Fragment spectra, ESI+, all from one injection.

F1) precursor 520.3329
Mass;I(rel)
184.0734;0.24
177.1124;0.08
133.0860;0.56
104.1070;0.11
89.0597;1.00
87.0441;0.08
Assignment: The ion is C22H50NO12+. RT 1.1 min.
Peaks: 87.0441: C4H7O2+; 89.0597: C4H9O2+; 133.0860: C6H13O3+; 177.1124: C8H17O4+; 184.0734: C9H12O4+•

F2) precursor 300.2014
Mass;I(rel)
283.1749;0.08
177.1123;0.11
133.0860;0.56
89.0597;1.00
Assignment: Hexaethylene glycol, OCCOCCOCCOCCOCCOCCO; C12H26O7, [M+NH4]+. No standard was run. Likely class: Organooxygen compounds. RT 1.1 min.
Peaks: 89.0597: C4H9O2+ (*CCOCCO); 133.0860: C6H13O3+ (*CCOCCOCCO); 283.1749: C12H27O7+
Chance of each structure for C12H26O7 [M+NH4]+: Hexaethylene glycol, OCCOCCOCCOCCOCCOCCO 0.94; other 0.06

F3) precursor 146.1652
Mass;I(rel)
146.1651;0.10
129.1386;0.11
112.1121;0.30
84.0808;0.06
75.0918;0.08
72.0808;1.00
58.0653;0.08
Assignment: [M+H]+ of spermidine (C7H19N3); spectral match. NCCCCNCCCN Isomers are not excluded. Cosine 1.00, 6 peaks. RT 1.1 min.
Peaks: 58.0653: C3H8N+; 72.0808: C4H10N+ (*CCCCN); 75.0918: C3H11N2+; 129.1386: C7H17N2+; 146.1651: C7H20N3+ precursor

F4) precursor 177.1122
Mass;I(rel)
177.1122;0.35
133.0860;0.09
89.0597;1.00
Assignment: The ion is C8H17O4+. RT 1.1 min.
Peaks: 89.0597: C4H9O2+; 133.0860: C6H13O3+; 177.1122: C8H17O4+ precursor

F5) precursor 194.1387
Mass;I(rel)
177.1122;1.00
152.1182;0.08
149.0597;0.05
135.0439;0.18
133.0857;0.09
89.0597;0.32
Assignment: The ion is C8H20NO4+. RT 1.1 min.
Peaks: 89.0597: C4H9O2+; 133.0857: C6H13O3+; 177.1122: C8H17O4+

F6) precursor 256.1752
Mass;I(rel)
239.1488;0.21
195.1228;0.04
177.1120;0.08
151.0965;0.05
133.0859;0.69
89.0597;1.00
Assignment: pentaethylene glycol, OCCOCCOCCOCCOCCO; C10H22O6, [M+NH4]+. No standard was run. Likely class: Organooxygen compounds. RT 1.1 min.
Peaks: 89.0597: C4H9O2+ (*CCOCCO); 133.0859: C6H13O3+ (*CCOCCOCCO); 151.0965: C6H15O4+ (*OCCOCCOCCO); 177.1120: C8H17O4+ (*CCOCCOCCOCCO); 195.1228: C8H19O5+ (*OCCOCCOCCOCCO); 239.1488: C10H23O6+
Chance of each structure for C10H22O6 [M+NH4]+: pentaethylene glycol, OCCOCCOCCOCCOCCO 0.91; other 0.09

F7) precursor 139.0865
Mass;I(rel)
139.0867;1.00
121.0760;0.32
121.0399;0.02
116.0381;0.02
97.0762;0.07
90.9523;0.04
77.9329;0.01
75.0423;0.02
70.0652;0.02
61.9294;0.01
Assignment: C7H11N2O+; most likely C7H10N2O as [M+H]+. No structure assigned. RT 1.1 min.
Peaks: 70.0652: C4H8N+; 97.0762: C5H9N2+; 121.0760: C7H9N2+; 139.0867: C7H11N2O+ precursor

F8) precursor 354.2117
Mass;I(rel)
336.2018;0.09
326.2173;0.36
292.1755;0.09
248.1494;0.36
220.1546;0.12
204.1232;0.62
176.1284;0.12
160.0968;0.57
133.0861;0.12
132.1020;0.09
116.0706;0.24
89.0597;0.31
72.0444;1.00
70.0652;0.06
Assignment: The ion is C15H32NO8+. Likely class: Carboxylic acids and derivatives. RT 1.2 min.
Peaks: 70.0652: C4H8N+; 72.0444: C3H6NO+; 89.0597: C4H9O2+; 116.0706: C5H10NO2+; 132.1020: C6H14NO2+; 133.0861: C6H13O3+; 160.0968: C7H14NO3+; 176.1284: C8H18NO3+; 204.1232: C9H18NO4+; 220.1546: C10H22NO4+; 248.1494: C11H22NO5+; 292.1755: C13H26NO6+; 326.2173: C14H32NO7+; 336.2018: C15H30NO7+

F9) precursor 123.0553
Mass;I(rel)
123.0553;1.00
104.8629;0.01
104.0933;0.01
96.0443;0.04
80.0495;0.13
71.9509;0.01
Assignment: C6H7N2O+; most likely C6H6N2O as [M+H]+. No structure assigned. RT 1.2 min.
Peaks: 80.0495: C5H6N+; 96.0443: C5H6NO+; 123.0553: C6H7N2O+ precursor
Chance of each structure for C6H6N2O [M+H]+: Nicotinamide, NC(=O)c1cccnc1 0.30; Isonicotinamide, NC(=O)c1ccncc1 0.30; other 0.40

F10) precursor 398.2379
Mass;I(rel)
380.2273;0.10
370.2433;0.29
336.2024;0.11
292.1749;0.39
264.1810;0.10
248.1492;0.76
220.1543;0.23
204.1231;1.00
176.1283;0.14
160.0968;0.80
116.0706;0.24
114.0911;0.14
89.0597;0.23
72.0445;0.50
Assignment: C17H36NO9+; most likely C17H35NO9 as [M+H]+. No structure assigned. RT 1.3 min.
Peaks: 72.0445: C3H6NO+; 89.0597: C4H9O2+; 114.0911: C6H12NO+; 116.0706: C5H10NO2+; 160.0968: C7H14NO3+; 176.1283: C8H18NO3+; 204.1231: C9H18NO4+; 220.1543: C10H22NO4+; 248.1492: C11H22NO5+; 264.1810: C12H26NO5+; 292.1749: C13H26NO6+; 336.2024: C15H30NO7+; 370.2433: C16H36NO8+; 380.2273: C17H34NO8+
Chance of each structure for C17H35NO9 [M+H]+: O=CN(CCOCCOCCOCCO)CCOCCOCCOCCO (in silico) 0.12; other 0.88

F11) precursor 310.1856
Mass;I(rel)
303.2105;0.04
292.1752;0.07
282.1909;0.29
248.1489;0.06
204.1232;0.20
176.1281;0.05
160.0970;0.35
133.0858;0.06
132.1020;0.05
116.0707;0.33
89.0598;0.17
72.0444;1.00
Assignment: C13H28NO7+; most likely C13H27NO7 as [M+H]+. No structure assigned. RT 1.3 min.
Peaks: 72.0444: C3H6NO+; 89.0598: C4H9O2+; 116.0707: C5H10NO2+; 132.1020: C6H14NO2+; 133.0858: C6H13O3+; 160.0970: C7H14NO3+; 176.1281: C8H18NO3+; 204.1232: C9H18NO4+; 248.1489: C11H22NO5+; 282.1909: C12H28NO6+; 292.1752: C13H26NO6+
Chance of each structure for C13H27NO7 [M+H]+: O=CNCCOCCOCCOCCOCCOCCO (in silico) 0.17; other 0.83

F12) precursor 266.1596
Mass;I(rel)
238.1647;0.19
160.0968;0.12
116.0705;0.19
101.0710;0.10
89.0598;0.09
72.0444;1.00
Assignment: C11H24NO6+; most likely C11H23NO6 as [M+H]+. No structure assigned. Likely class: Carboxylic acids and derivatives. RT 1.3 min.
Peaks: 72.0444: C3H6NO+; 89.0598: C4H9O2+; 116.0705: C5H10NO2+; 160.0968: C7H14NO3+; 238.1647: C10H24NO5+
Chance of each structure for C11H23NO6 [M+H]+: O=CNCCOCCOCCOCCOCCO (in silico) 0.19; other 0.81

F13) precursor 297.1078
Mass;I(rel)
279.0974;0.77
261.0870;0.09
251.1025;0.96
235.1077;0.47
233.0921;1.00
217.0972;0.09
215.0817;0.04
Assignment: C13H17N2O6+; most likely C13H16N2O6 as [M+H]+. No structure assigned. RT 1.3 min.
Peaks: 215.0817: C12H11N2O2+; 217.0972: C12H13N2O2+; 233.0921: C12H13N2O3+; 235.1077: C12H15N2O3+; 251.1025: C12H15N2O4+; 261.0870: C13H13N2O4+; 279.0974: C13H15N2O5+
Chance of each structure for C13H16N2O6 [M+H]+: Cc1ncc(CO)c(C=NC(CCC(=O)O)C(=O)O)c1O 0.07; O=C(O)CCC(N=CC=C1C=C(C(=O)O)NCC1)C(=O)O 0.03; O=C(O)CCc1cnc(CCC(=O)O)c(CCC(=O)O)n1 (in silico) 0.03; other 0.87

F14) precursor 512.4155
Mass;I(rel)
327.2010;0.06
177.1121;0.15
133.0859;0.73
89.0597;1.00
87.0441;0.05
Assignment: C26H58NO8+; most likely C26H54O8 as [M+NH4]+. No structure assigned. Likely class: Organooxygen compounds. RT 1.4 min.
Peaks: 87.0441: C4H7O2+; 89.0597: C4H9O2+; 133.0859: C6H13O3+; 177.1121: C8H17O4+; 327.2010: C14H31O8+
Chance of each structure for C26H54O8 [M+NH4]+: Dodecylheptaglycol, CCCCCCCCCCCCOCCOCCOCCOCCOCCOCCOCCO 0.16; CCCCCCCCCCC(C)OCCOCCOCCOCCOCCOCCOCCO (in silico) 0.04; other 0.80

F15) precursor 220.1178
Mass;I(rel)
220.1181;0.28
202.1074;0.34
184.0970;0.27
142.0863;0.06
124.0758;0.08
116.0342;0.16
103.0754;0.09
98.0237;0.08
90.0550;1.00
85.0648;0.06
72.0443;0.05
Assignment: [M+H]+, C9H17NO5, CC(C)(CO)C(O)C(=O)NCCC(=O)O, pantothenic acid [level 2]. RT 1.4 min.
Peaks: 72.0443: C3H6NO+; 85.0648: C5H9O+; 90.0550: C3H8NO2+; 98.0237: C4H4NO2+; 103.0754: C5H11O2+ (*C(O)C(C)(C)CO); 116.0342: C4H6NO3+ (*C(=O)NCCC(=O)O); 124.0758: C7H10NO+; 142.0863: C7H12NO2+; 184.0970: C9H14NO3+; 202.1074: C9H16NO4+; 220.1181: C9H18NO5+ precursor

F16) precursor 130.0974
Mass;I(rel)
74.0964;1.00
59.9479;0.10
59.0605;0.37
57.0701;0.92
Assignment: The ion is C5H12N3O+. RT 1.4 min.
Peaks: 57.0701: C4H9+; 59.0605: C2H7N2+; 74.0964: C4H12N+

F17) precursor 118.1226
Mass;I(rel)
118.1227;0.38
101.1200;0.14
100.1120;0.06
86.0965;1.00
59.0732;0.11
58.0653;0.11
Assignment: The ion is C6H16NO+. RT 1.5 min.
Peaks: 58.0653: C3H8N+; 86.0965: C5H12N+; 100.1120: C6H14N+; 118.1227: C6H16NO+ precursor

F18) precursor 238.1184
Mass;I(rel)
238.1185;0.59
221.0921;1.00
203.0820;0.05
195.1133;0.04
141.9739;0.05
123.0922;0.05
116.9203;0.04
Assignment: The ion is C11H16N3O3+. RT 1.7 min.
Peaks: 123.0922: C7H11N2+; 195.1133: C10H15N2O2+; 203.0820: C11H11N2O2+; 221.0921: C11H13N2O3+; 238.1185: C11H16N3O3+ precursor

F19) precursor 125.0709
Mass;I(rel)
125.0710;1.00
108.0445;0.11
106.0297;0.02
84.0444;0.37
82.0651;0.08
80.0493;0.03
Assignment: The ion is C6H9N2O+. RT 1.7 min.
Peaks: 80.0493: C5H6N+; 82.0651: C5H8N+; 84.0444: C4H6NO+; 108.0445: C6H6NO+; 125.0710: C6H9N2O+ precursor

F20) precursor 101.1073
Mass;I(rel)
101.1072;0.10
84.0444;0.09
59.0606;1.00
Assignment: C5H13N2+; most likely C5H12N2 as [M+H]+. No structure assigned. RT 1.8 min.
Peaks: 59.0606: C2H7N2+; 101.1072: C5H13N2+ precursor

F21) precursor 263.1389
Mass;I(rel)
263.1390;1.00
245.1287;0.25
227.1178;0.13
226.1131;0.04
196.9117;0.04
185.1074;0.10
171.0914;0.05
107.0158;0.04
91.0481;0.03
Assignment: C14H19N2O3+; most likely C14H18N2O3 as [M+H]+. No structure assigned. RT 1.9 min.
Peaks: 171.0914: C11H11N2+; 185.1074: C12H13N2+; 227.1178: C14H15N2O+; 245.1287: C14H17N2O2+; 263.1390: C14H19N2O3+ precursor

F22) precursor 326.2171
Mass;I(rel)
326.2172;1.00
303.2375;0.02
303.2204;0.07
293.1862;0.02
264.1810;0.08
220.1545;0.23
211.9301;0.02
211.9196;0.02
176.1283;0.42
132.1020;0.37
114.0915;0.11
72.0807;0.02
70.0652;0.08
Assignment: C14H32NO7+; most likely C14H31NO7 as [M+H]+. No structure assigned. RT 1.9 min.
Peaks: 70.0652: C4H8N+; 72.0807: C4H10N+; 114.0915: C6H12NO+; 132.1020: C6H14NO2+; 176.1283: C8H18NO3+; 220.1545: C10H22NO4+; 264.1810: C12H26NO5+; 326.2172: C14H32NO7+ precursor
Chance of each structure for C14H31NO7 [M+H]+: OCCOCCOCCNCCOCCOCCOCCO 0.41; OCCOCCOCCN(CCOCCO)CCOCCO 0.21; 2-[bis[2-[2-(2-hydroxyethoxy)ethoxy]ethyl]amino]ethanol, OCCOCCOCCN(CCO)CCOCCOCCO 0.12; OCCOCCNCCOCCOCCOCCOCCO 0.04; OCCOCCOCCOCCN(CCO)CCOCCO 0.04; other 0.18

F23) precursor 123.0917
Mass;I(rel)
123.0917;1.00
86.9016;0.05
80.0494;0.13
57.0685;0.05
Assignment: C7H11N2+; most likely C7H10N2 as [M+H]+. No structure assigned. RT 1.9 min.
Peaks: 80.0494: C5H6N+; 123.0917: C7H11N2+ precursor

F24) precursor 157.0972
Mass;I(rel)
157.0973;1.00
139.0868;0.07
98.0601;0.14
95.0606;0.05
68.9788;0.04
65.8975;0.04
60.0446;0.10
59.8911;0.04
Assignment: C7H13N2O2+; most likely C7H12N2O2 as [M+H]+. No structure assigned. RT 1.9 min.
Peaks: 60.0446: C2H6NO+; 95.0606: C5H7N2+; 98.0601: C5H8NO+; 139.0868: C7H11N2O+; 157.0973: C7H13N2O2+ precursor

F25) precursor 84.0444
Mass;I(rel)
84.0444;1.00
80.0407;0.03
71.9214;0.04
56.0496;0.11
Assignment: C4H6NO+; most likely C4H5NO as [M+H]+. No structure assigned. RT 1.9 min.
Peaks: 56.0496: C3H6N+; 84.0444: C4H6NO+ precursor

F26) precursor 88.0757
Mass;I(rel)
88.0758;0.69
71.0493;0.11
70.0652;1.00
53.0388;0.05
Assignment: The ion is C4H10NO+. Possibly formed in the source. RT 2.0 min.
Peaks: 53.0388: C4H5+; 70.0652: C4H8N+; 71.0493: C4H7O+; 88.0758: C4H10NO+ precursor

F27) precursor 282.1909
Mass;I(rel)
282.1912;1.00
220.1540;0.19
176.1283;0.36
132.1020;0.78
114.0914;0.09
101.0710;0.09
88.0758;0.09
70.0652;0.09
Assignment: C12H28NO6+; most likely C12H27NO6 as [M+H]+. No structure assigned. RT 2.0 min.
Peaks: 70.0652: C4H8N+; 88.0758: C4H10NO+; 114.0914: C6H12NO+; 132.1020: C6H14NO2+; 176.1283: C8H18NO3+; 220.1540: C10H22NO4+; 282.1912: C12H28NO6+ precursor
Chance of each structure for C12H27NO6 [M+H]+: OCCOCCOCCOCCN(CCO)CCO 0.43; OCCOCCNCCOCCOCCOCCO 0.10; OCCNCCOCCOCCOCCOCCO 0.04; 2-[2-[bis[2-(2-hydroxyethoxy)ethyl]amino]ethoxy]ethanol, OCCOCCN(CCOCCO)CCOCCO 0.03; other 0.40

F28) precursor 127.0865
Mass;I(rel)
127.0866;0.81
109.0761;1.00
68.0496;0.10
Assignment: C6H11N2O+; most likely C6H10N2O as [M+H]+. No structure assigned. RT 2.0 min.
Peaks: 68.0496: C4H6N+; 109.0761: C6H9N2+; 127.0866: C6H11N2O+ precursor

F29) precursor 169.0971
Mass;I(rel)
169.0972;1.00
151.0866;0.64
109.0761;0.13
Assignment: C8H13N2O2+; most likely C8H12N2O2 as [M+H]+. No structure assigned. Likely class: Azoles. RT 2.1 min.
Peaks: 109.0761: C6H9N2+; 151.0866: C8H11N2O+; 169.0972: C8H13N2O2+ precursor

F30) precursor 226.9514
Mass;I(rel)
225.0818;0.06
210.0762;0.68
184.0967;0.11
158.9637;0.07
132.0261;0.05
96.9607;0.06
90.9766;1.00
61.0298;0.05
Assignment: No confident match or formula. RT 2.1 min.

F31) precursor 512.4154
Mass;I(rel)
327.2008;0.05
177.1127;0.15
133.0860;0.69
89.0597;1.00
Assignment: C26H58NO8+; most likely C26H54O8 as [M+NH4]+. No structure assigned. Likely class: Organooxygen compounds. RT 2.2 min.
Peaks: 89.0597: C4H9O2+; 133.0860: C6H13O3+; 177.1127: C8H17O4+; 327.2008: C14H31O8+
Chance of each structure for C26H54O8 [M+NH4]+: Dodecylheptaglycol, CCCCCCCCCCCCOCCOCCOCCOCCOCCOCCOCCO 0.17; CCCCCCCCCCC(C)OCCOCCOCCOCCOCCOCCOCCO (in silico) 0.04; other 0.79

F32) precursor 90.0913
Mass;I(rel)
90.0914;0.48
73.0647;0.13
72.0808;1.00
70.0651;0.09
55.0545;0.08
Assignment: C4H12NO+; most likely C4H11NO as [M+H]+. No structure assigned. Likely class: Organonitrogen compounds. RT 2.3 min.
Peaks: 55.0545: C4H7+; 72.0808: C4H10N+; 73.0647: C4H9O+; 90.0914: C4H12NO+ precursor
Chance of each structure for C4H11NO [M+H]+: Dimethylethanolamine, CN(C)CCO 0.40; 4-Amino-1-butanol, NCCCCO 0.09; 3-aminobutan-2-ol, CC(N)C(C)O 0.04; other 0.47

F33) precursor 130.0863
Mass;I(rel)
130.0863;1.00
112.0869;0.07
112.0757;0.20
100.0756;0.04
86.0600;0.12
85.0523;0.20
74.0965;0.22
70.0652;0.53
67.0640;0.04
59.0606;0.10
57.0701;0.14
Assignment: The ion is C6H12NO2+. RT 2.3 min.
Peaks: 57.0701: C4H9+; 70.0652: C4H8N+; 74.0965: C4H12N+; 86.0600: C4H8NO+; 100.0756: C5H10NO+; 112.0757: C6H10NO+; 130.0863: C6H12NO2+ precursor

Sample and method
Organism: Komagataella phaffii
Mass spectrometer: Q Exactive HF
Preparation in this study: HILIC separation on ACQUITY UPLC BEH Amide column (2.1x100 mm, 1.7 um); A: water, 10 mM ammonium formate, 0.1% formic acid; B: 80% acetonitrile, same additives; Q Exactive HF, data-dependent MS/MS.
This injection: carbon isotope: 12C (unlabelled); method: HILIC BEH Amide, positive mode, ddMS2, Q Exactive HF
Project: Komagataella phaffii metabolites BEH Amide 10mM HCOONH4 15min
Keywords: yeast, HILIC, metabolites
